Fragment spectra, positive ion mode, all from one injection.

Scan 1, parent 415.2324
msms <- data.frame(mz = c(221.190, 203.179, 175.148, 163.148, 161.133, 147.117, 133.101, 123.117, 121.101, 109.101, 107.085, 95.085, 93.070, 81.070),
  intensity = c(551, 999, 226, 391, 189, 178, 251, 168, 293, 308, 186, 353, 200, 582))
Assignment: The ion is C21H35O8+. Estimated probability 0.99. Retention time: 4.5 min.
Fragment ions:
  221.190 C15H25O+
  203.179 C15H23+
  175.148 C13H19+
  163.148 C12H19+
  161.133 C12H17+
  147.117 C11H15+
  133.101 C10H13+
  123.117 C9H15+
  121.101 C9H13+
  109.101 C8H13+
  107.085 C8H11+
  95.085 C7H11+
  93.070 C7H9+
  81.070 C6H9+

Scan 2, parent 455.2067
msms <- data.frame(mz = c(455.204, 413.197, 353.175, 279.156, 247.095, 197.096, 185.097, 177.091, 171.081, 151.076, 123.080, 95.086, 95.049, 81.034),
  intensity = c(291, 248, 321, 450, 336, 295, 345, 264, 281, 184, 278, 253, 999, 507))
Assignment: The ion is C26H31O7+. Estimated probability 0.97. Retention time: 4.5 min.
Fragment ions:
  455.204 precursor
  413.197 C24H29O6+
  353.175 C22H25O4+
  197.096 C14H13O+
  185.097 C13H13O+
  177.091 C11H13O2+
  171.081 C12H11O+
  151.076 C9H11O2+
  123.080 C8H11O+
  95.086 C7H11+
  95.049 C6H7O+
  81.034 C5H5O+
Ranked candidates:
  0.05 C=C1C(C2C=CC(=O)OC(C)(C)C2CC(=O)OC)CCC2(C)C(c3ccoc3)OC(=O)CC12O as [M+H-H2O]+
  0.05 CC1(C)C(=O)C=C2OC3(C)C45CC(=O)OC(c6ccoc6)C4(C)CCC35C2(C)C1CC(=O)O as [M+H]+ (in silico)
  0.03 COC(=O)C(O)C1C(C)(C)OC(=O)CC2OC34CC(=O)OC(c5ccoc5)C3(C)CCC(C4)C21C as [M+H-2H2O]+
  0.87 not listed

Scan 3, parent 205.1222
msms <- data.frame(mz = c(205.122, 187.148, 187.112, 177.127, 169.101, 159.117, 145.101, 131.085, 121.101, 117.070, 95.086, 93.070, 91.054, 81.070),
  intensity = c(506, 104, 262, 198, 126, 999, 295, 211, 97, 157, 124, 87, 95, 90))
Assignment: The ion is C13H17O2+. Estimated probability 1.00. Retention time: 4.3 min.
Fragment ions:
  205.122 precursor
  187.112 C13H15O+
  177.127 C12H17O+
  169.101 C13H13+
  159.117 C12H15+
  145.101 C11H13+
  131.085 C10H11+
  121.101 C9H13+
  117.070 C9H9+
  95.086 C7H11+
  93.070 C7H9+
  91.054 C7H7+
  81.070 C6H9+

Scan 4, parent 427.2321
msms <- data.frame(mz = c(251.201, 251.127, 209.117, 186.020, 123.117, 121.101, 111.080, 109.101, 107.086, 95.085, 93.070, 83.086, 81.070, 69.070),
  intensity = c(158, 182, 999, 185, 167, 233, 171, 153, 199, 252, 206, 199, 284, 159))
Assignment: Tentative composition C22H35O8+. Estimated probability 0.84. Retention time: 4.4 min.
Fragment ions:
  251.201 C16H27O2+
  209.117 C12H17O3+
  123.117 C9H15+
  121.101 C9H13+
  111.080 C7H11O+
  109.101 C8H13+
  107.086 C8H11+
  95.085 C7H11+
  93.070 C7H9+
  83.086 C6H11+
  81.070 C6H9+
  69.070 C5H9+

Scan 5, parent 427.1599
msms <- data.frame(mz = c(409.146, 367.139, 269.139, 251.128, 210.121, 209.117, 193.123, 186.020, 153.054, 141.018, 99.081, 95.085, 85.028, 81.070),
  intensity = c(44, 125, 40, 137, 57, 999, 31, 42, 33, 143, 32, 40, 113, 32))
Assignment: The ion is C20H27O10+. Estimated probability 0.98. Retention time: 4.4 min.
Fragment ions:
  367.139 C18H23O8+
  251.128 C14H19O4+
  209.117 C12H17O3+
  141.018 C6H5O4+
  95.085 C7H11+
  85.028 C4H5O2+

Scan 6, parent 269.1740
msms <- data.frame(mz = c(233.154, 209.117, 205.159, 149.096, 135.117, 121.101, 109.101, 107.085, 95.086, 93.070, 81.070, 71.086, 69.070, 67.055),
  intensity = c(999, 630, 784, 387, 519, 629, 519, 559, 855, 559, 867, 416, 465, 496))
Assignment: The ion is C15H25O4+. Estimated probability 1.00. Retention time: 4.3 min.
Fragment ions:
  233.154 C15H21O2+
  209.117 C12H17O3+
  205.159 C14H21O+
  149.096 C10H13O+
  135.117 C10H15+
  121.101 C9H13+
  109.101 C8H13+
  107.085 C8H11+
  95.086 C7H11+
  93.070 C7H9+
  81.070 C6H9+
  71.086 C5H11+
  69.070 C5H9+
  67.055 C5H7+

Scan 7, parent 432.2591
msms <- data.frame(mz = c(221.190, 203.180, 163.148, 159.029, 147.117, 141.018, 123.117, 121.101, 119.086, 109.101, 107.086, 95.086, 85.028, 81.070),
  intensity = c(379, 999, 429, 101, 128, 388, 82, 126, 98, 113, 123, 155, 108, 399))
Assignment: C21H38NO8+; most likely C21H34O8 as [M+NH4]+. No structure assigned. Estimated probability 0.92. Retention time: 4.4 min.
Fragment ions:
  221.190 C15H25O+
  203.180 C15H23+
  163.148 C12H19+
  159.029 C6H7O5+
  147.117 C11H15+
  141.018 C6H5O4+
  123.117 C9H15+
  121.101 C9H13+
  119.086 C9H11+
  109.101 C8H13+
  107.086 C8H11+
  95.086 C7H11+
  85.028 C4H5O2+
  81.070 C6H9+

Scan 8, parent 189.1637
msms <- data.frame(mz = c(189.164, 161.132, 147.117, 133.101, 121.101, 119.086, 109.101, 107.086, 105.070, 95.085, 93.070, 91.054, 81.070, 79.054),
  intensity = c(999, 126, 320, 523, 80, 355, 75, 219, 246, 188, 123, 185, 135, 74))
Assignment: The ion is C14H21+. May be an in-source fragment. Estimated probability 1.00. Retention time: 4.4 min.
Fragment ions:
  189.164 precursor
  161.132 C12H17+
  147.117 C11H15+
  133.101 C10H13+
  121.101 C9H13+
  119.086 C9H11+
  109.101 C8H13+
  107.086 C8H11+
  105.070 C8H9+
  95.085 C7H11+
  93.070 C7H9+
  91.054 C7H7+
  81.070 C6H9+
  79.054 C6H7+

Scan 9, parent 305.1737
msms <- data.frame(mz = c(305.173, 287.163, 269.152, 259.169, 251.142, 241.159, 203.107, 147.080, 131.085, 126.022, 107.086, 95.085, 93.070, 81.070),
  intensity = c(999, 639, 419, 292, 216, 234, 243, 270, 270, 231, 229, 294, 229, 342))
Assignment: The ion is C18H25O4+. Estimated probability 1.00. Retention time: 4.4 min.
Fragment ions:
  305.173 precursor
  287.163 C18H23O3+
  259.169 C17H23O2+
  251.142 C18H19O+
  241.159 C17H21O+
  203.107 C13H15O2+
  147.080 C10H11O+
  131.085 C10H11+
  107.086 C8H11+
  95.085 C7H11+
  93.070 C7H9+
  81.070 C6H9+

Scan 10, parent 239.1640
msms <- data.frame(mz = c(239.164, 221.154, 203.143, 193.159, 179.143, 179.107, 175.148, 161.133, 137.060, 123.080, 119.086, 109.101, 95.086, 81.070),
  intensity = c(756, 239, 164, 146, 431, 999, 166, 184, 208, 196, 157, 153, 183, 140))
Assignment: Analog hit: 5-hydroxyculmorin | CC1(C)C(O)CCC2(C)C3C(O)CC2(C)C(O)C31 | [M+H-H2O]+ | delta +1.9793 | +O -CH2. That gives C14H23O3+. Treat the relationship as a lead only. Retention time: 4.5 min.
Fragment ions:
  239.164 precursor
  221.154 C14H21O2+
  203.143 C14H19O+
  193.159 C13H21O+
  179.143 C12H19O+
  179.107 C11H15O2+
  175.148 C13H19+
  161.133 C12H17+
  137.060 C8H9O2+
  123.080 C8H11O+
  119.086 C9H11+
  109.101 C8H13+
  95.086 C7H11+
  81.070 C6H9+

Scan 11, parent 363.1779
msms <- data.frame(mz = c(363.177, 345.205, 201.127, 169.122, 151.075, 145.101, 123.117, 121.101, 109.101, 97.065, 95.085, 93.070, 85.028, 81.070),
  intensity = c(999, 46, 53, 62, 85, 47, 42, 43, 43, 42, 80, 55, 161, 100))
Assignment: C18H28NaO6+; most likely C18H28O6 as [M+Na]+. No structure assigned. Estimated probability 0.92. Retention time: 4.5 min.
Fragment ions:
  363.177 precursor
  201.127 C14H17O+
  169.122 C10H17O2+
  151.075 C9H11O2+
  145.101 C11H13+
  123.117 C9H15+
  121.101 C9H13+
  109.101 C8H13+
  97.065 C6H9O+
  95.085 C7H11+
  93.070 C7H9+
  85.028 C4H5O2+
  81.070 C6H9+

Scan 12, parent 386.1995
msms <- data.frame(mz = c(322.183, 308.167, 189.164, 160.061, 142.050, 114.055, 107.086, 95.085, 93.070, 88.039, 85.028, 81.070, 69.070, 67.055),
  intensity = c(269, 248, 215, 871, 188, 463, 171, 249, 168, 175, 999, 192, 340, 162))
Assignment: Tentative composition C19H32NO5S+. Estimated probability 0.81. Retention time: 4.5 min.
Fragment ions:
  322.183 C18H28NO2S+
  308.167 C17H26NO2S+
  189.164 C14H21+
  160.061 C6H10NO4+
  142.050 C6H8NO3+
  114.055 C5H8NO2+
  107.086 C8H11+
  95.085 C7H11+
  93.070 C7H9+
  88.039 C3H6NO2+
  85.028 C4H5O2+
  81.070 C6H9+
  69.070 C5H9+
  67.055 C5H7+

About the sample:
Species: Homo sapiens
Acquired on: Q Exactive
Material: urine
Method: C18 RP-UHPLC, positive mode, Q Exactive
Dataset: IIN - Seed Urine Data
Accession: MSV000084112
